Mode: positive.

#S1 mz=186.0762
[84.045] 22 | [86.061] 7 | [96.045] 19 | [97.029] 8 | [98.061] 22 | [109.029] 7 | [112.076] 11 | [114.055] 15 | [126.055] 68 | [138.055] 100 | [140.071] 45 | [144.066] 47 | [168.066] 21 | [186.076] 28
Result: Fragments: 144.066 C6H10NO3+, 138.055 C7H8NO2+, 126.055 C6H8NO2+. Composition C8H12NO4+; not identified further. Class: Organooxygen compounds. Retention 3.9 min.

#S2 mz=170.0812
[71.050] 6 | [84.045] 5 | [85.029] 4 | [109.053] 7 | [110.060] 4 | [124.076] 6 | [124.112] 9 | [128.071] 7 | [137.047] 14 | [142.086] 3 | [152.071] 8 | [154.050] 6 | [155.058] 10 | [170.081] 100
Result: Fragments: 154.050 C7H8NO3+, 152.071 C8H10NO2+, 128.071 C6H10NO2+, 124.076 C7H10NO+, 84.045 C4H6NO+, 71.050 C4H7O+. Composition C8H12NO3+; not identified further. Retention 3.9 min.

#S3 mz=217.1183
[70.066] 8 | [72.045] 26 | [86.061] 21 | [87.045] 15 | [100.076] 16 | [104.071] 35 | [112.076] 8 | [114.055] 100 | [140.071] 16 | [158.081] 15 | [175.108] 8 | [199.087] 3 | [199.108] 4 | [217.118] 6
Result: Main product ions: 114.055 C5H8NO2+, 104.071 C4H10NO2+. Ion C9H17N2O4+, likely [M+H]+ of C9H16N2O4; structure open. Retention 4.0 min.
Possible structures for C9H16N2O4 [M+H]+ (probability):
4-(3-acetamidopropanoylamino)butanoic acid, CC(=O)NCCC(=O)NCCCC(=O)O (in silico) (16%)
4-(2-acetamidopropanoylamino)butanoic acid, CC(=O)NC(C)C(=O)NCCCC(=O)O (5%)
other (79%)

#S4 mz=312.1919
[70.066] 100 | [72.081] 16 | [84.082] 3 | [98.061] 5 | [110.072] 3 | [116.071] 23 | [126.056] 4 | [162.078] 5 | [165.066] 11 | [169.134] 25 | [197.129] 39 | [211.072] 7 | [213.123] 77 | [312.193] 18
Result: Fragments: 213.123 C10H17N2O3+, 70.066 C4H8N+. [M+H]+, C15H25N3O4, CC(C)C(N)C(=O)N1CCCC1C(=O)N1CCCC1C(=O)O, Val-pro-pro [level 2]. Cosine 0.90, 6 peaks. Retention 4.0 min.

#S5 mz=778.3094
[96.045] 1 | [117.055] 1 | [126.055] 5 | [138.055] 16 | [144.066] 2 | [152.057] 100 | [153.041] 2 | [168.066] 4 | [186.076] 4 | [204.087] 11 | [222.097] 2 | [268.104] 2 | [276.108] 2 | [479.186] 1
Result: Unknown. Retention 4.0 min.

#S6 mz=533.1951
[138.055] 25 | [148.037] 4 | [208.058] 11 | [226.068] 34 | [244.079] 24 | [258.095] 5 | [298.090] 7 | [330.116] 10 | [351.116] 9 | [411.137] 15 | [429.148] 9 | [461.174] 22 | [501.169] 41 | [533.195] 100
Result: Peaks explained: 501.169 C19H30N2NaO12+, 244.079 C8H15NNaO6+, 226.068 C8H13NNaO5+, 138.055 C7H8NO2+. Ion C20H34N2NaO13+, likely [M+Na]+ of C20H34N2O13; structure open. Class: Organooxygen compounds. Retention 4.1 min.
Possible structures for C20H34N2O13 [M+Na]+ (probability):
COC1OC(CO)C(OC2OC(CO)C(O)C(O)C2NC(C)=O)C(OC(C)C(=O)O)C1NC(C)=O (in silico) (18%)
other (82%)

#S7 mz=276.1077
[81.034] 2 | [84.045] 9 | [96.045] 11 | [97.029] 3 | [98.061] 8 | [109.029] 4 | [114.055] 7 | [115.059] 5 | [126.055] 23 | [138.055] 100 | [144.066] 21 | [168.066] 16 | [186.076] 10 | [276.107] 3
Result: Peaks explained: 186.076 C8H12NO4+, 168.066 C8H10NO3+, 144.066 C6H10NO3+, 138.055 C7H8NO2+, 126.055 C6H8NO2+, 96.045 C5H6NO+. Composition C11H18NO7+; not identified further. Class: Organooxygen compounds. Retention 4.1 min.

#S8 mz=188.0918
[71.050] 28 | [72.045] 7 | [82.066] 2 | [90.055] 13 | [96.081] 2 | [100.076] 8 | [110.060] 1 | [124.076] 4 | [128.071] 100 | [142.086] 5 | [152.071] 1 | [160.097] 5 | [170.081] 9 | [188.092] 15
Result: Assigned ions: 128.071 C6H10NO2+, 71.050 C4H7O+. Composition C8H14NO4+; not identified further. Retention 4.2 min.

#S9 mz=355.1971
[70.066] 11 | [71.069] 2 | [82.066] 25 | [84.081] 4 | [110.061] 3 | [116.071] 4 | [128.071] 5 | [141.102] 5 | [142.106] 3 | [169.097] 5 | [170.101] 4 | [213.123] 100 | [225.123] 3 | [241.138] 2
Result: Peaks explained: 213.123 C10H17N2O3+, 82.066 C5H8N+. Ion C16H27N4O5+, likely [M+H]+ of C16H26N4O5; structure open. Class: Polypeptides. Retention 4.2 min.
Possible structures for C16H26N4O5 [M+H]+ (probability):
Ala-Ala-Pro-Pro, CC(N)C(=O)NC(C)C(=O)N1CCCC1C(=O)N1CCCC1C(=O)O (18%)
CC(N)C(=O)N1CCCC1C(=O)NC(C)C(=O)N1CCCC1C(=O)O (9%)
other (73%)

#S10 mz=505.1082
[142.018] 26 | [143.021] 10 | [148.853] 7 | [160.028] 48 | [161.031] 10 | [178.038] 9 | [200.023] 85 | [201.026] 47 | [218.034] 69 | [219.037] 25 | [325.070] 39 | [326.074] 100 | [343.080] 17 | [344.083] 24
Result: Unknown. Retention 4.2 min.

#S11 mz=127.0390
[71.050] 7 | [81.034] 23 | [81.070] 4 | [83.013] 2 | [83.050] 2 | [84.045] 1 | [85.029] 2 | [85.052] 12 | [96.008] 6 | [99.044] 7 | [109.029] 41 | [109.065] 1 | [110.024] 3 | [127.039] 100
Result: Composition C6H7O3+; not identified further. Retention 4.2 min.

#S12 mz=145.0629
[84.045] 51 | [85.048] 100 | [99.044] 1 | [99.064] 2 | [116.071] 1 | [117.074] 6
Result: Unassigned. Retention 4.2 min.

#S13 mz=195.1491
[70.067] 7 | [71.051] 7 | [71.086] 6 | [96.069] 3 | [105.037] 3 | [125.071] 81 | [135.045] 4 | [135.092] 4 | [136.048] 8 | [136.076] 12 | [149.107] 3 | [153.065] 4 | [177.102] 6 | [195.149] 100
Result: Assigned ions: 136.076 C8H10NO+, 125.071 C6H9N2O+. Composition C11H19N2O+; not identified further. Retention 4.3 min.

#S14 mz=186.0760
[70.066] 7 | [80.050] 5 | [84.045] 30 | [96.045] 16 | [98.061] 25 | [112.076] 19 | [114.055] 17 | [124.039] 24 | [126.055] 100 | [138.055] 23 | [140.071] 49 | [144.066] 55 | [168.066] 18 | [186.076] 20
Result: Peaks explained: 144.066 C6H10NO3+, 140.071 C7H10NO2+, 126.055 C6H8NO2+, 84.045 C4H6NO+. Composition C8H12NO4+; not identified further. Retention 4.3 min.

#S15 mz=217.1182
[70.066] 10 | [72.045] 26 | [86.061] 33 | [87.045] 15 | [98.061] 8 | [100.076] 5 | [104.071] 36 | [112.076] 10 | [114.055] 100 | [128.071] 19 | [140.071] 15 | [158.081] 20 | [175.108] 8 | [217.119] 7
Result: Main product ions: 114.055 C5H8NO2+, 104.071 C4H10NO2+, 86.061 C4H8NO+, 72.045 C3H6NO+. Ion C9H17N2O4+, likely [M+H]+ of C9H16N2O4; structure open. Retention 4.4 min.
Possible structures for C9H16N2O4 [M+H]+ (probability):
4-(3-acetamidopropanoylamino)butanoic acid, CC(=O)NCCC(=O)NCCCC(=O)O (in silico) (16%)
4-(2-acetamidopropanoylamino)butanoic acid, CC(=O)NC(C)C(=O)NCCCC(=O)O (5%)
other (79%)

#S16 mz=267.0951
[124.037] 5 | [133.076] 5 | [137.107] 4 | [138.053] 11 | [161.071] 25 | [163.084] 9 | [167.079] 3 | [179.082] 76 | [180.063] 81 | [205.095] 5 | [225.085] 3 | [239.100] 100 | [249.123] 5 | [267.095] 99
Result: Composition C10H16N2NaO5+; not identified further. Another ion of the same compound would help confirm this. Retention 4.4 min.

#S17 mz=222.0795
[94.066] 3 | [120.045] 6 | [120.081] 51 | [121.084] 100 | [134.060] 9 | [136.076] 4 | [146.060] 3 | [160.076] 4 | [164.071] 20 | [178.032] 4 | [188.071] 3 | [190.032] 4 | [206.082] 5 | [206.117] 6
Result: No annotation. Retention 4.4 min.

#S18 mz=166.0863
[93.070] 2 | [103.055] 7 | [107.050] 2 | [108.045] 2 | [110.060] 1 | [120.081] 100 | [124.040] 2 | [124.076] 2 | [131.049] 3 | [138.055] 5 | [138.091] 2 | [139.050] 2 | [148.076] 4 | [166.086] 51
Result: Fragments: 138.055 C7H8NO2+, 120.081 C8H10N+, 103.055 C8H7+. Ion C9H12NO2+, likely [M+H]+ of C9H11NO2; structure open. Retention 4.4 min.
Possible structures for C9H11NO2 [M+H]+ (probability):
Phenylalanine, NC(Cc1ccccc1)C(=O)O (44%)
other (56%)

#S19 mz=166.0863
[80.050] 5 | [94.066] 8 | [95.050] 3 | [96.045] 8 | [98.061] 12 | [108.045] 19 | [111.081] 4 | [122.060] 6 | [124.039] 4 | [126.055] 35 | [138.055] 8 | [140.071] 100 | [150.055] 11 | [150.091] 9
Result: Fragments: 140.071 C7H10NO2+, 126.055 C6H8NO2+, 108.045 C6H6NO+, 98.061 C5H8NO+. Composition C9H12NO2+; not identified further. Retention 4.5 min.

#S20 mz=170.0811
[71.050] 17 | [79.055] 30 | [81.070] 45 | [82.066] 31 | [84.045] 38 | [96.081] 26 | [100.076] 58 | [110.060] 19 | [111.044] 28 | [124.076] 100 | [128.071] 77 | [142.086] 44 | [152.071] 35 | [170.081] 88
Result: Fragment formulas: 128.071 C6H10NO2+, 124.076 C7H10NO+, 100.076 C5H10NO+, 81.070 C6H9+. Composition C8H12NO3+; not identified further. Retention 4.5 min.

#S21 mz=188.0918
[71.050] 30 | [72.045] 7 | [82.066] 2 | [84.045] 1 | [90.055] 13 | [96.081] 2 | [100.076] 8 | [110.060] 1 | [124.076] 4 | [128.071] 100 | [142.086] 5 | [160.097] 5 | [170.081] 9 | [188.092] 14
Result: Peaks explained: 128.071 C6H10NO2+, 71.050 C4H7O+. Composition C8H14NO4+; not identified further. Retention 4.6 min.

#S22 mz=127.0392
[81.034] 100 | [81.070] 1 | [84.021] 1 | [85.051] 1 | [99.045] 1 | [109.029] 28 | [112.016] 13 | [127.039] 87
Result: Fragments: 109.029 C6H5O2+, 81.034 C5H5O+. Composition C6H7O3+; not identified further. Retention 4.6 min.

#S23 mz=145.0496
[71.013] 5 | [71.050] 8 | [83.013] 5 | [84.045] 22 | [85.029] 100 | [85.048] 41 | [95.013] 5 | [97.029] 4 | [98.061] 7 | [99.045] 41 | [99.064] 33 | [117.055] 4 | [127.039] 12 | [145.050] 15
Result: Fragments: 127.039 C6H7O3+, 99.045 C5H7O2+, 85.029 C4H5O2+, 83.013 C4H3O2+, 71.050 C4H7O+, 71.013 C3H3O2+. Composition C6H9O4+; not identified further. Retention 4.8 min.

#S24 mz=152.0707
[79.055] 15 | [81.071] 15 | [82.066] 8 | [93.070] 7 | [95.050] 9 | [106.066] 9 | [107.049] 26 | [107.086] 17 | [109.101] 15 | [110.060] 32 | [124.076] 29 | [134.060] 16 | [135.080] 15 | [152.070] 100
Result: Assigned ions: 124.076 C7H10NO+, 110.060 C6H8NO+. Composition C8H10NO2+; not identified further. Retention 4.8 min.

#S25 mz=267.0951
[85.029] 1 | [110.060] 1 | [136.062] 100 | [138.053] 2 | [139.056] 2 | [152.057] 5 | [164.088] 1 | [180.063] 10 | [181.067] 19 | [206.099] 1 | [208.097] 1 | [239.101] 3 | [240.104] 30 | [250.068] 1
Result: Ion C10H16N2NaO5+, likely [M+Na]+ of C10H16N2O5; structure open. Class: Carboxylic acids and derivatives. Another ion of the same compound would help confirm this. Retention 4.8 min.

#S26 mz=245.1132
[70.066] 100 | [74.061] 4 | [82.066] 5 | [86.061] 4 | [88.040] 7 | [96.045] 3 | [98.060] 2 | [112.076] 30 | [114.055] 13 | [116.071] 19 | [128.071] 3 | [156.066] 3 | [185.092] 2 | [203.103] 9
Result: Peaks explained: 112.076 C6H10NO+, 70.066 C4H8N+. Ion C10H17N2O5+, likely [M+H]+ of C10H16N2O5; structure open. Class: Carboxylic acids and derivatives. Retention 4.8 min.
Possible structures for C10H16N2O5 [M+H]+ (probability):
CC(=O)N1CCCC1C(=O)NC(CO)C(=O)O (in silico) (9%)
Prolylglutamic acid, O=C(O)CCC(NC(=O)C1CCCN1)C(=O)O (3%)
other (88%)

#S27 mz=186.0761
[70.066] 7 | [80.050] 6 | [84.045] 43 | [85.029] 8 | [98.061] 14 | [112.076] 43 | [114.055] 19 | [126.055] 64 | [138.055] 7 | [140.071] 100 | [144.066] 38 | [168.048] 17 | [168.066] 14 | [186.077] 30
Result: Peaks explained: 140.071 C7H10NO2+, 126.055 C6H8NO2+, 84.045 C4H6NO+. Composition C8H12NO4+; not identified further. Retention 4.9 min.

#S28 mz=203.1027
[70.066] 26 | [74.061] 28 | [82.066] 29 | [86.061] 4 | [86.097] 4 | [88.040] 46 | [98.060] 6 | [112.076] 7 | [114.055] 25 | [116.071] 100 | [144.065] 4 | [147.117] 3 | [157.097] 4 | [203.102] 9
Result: Assigned ions: 116.071 C5H10NO2+, 88.040 C3H6NO2+. Composition C8H15N2O4+; not identified further. Retention 4.9 min.

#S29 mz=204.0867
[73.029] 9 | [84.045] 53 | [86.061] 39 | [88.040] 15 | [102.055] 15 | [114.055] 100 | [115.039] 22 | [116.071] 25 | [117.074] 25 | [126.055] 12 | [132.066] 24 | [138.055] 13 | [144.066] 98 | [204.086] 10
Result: Assigned ions: 144.066 C6H10NO3+, 114.055 C5H8NO2+, 84.045 C4H6NO+. Composition C8H14NO5+; not identified further. Retention 5.0 min.

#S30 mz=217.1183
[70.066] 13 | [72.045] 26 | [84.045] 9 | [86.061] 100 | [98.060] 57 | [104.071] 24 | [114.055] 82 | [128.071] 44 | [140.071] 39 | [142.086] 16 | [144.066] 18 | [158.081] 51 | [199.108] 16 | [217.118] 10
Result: Peaks explained: 114.055 C5H8NO2+, 98.060 C5H8NO+, 86.061 C4H8NO+. Composition C9H17N2O4+; not identified further. Retention 5.0 min.

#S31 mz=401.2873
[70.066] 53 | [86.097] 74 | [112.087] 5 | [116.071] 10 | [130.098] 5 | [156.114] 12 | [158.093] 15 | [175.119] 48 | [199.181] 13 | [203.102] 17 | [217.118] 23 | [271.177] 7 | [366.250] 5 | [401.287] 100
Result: Fragments: 175.119 C6H15N4O2+, 86.097 C5H12N+, 70.066 C4H8N+. isoleucylleucylarginine, CCC(C)C(N)C(=O)NC(CC(C)C)C(=O)NC(CCCN=C(N)N)C(=O)O or a close isomer (C18H36N6O4, [M+H]+). Class: Polypeptides. Retention 5.0 min.
Possible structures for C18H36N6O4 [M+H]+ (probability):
leucylleucylarginine, CC(C)CC(N)C(=O)NC(CC(C)C)C(=O)NC(CCCN=C(N)N)C(=O)O (30%)
isoleucylleucylarginine, CCC(C)C(N)C(=O)NC(CC(C)C)C(=O)NC(CCCN=C(N)N)C(=O)O (4%)
leucylisoleucylarginine, CCC(C)C(NC(=O)C(N)CC(C)C)C(=O)NC(CCCN=C(N)N)C(=O)O (3%)
other (63%)

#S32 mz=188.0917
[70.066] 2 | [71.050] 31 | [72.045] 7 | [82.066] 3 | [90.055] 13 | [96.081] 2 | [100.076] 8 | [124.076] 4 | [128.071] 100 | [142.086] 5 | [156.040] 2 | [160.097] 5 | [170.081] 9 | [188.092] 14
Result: Peaks explained: 128.071 C6H10NO2+, 71.050 C4H7O+. Ion C8H14NO4+, likely [M+H]+ of C8H13NO4; structure open. Retention 5.0 min.

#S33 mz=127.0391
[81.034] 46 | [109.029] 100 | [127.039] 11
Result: Main product ions: 109.029 C6H5O2+, 81.034 C5H5O+. Composition C6H7O3+; not identified further. Retention 5.0 min.

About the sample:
Sample origin: Streptomyces scabies
Instrument: Q Exactive
Study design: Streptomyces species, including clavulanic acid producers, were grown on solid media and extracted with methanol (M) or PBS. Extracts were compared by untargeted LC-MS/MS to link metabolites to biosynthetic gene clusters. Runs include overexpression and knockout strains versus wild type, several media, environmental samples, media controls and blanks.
This injection: genotype: knockout; medium: MYM; extract: methanol
Data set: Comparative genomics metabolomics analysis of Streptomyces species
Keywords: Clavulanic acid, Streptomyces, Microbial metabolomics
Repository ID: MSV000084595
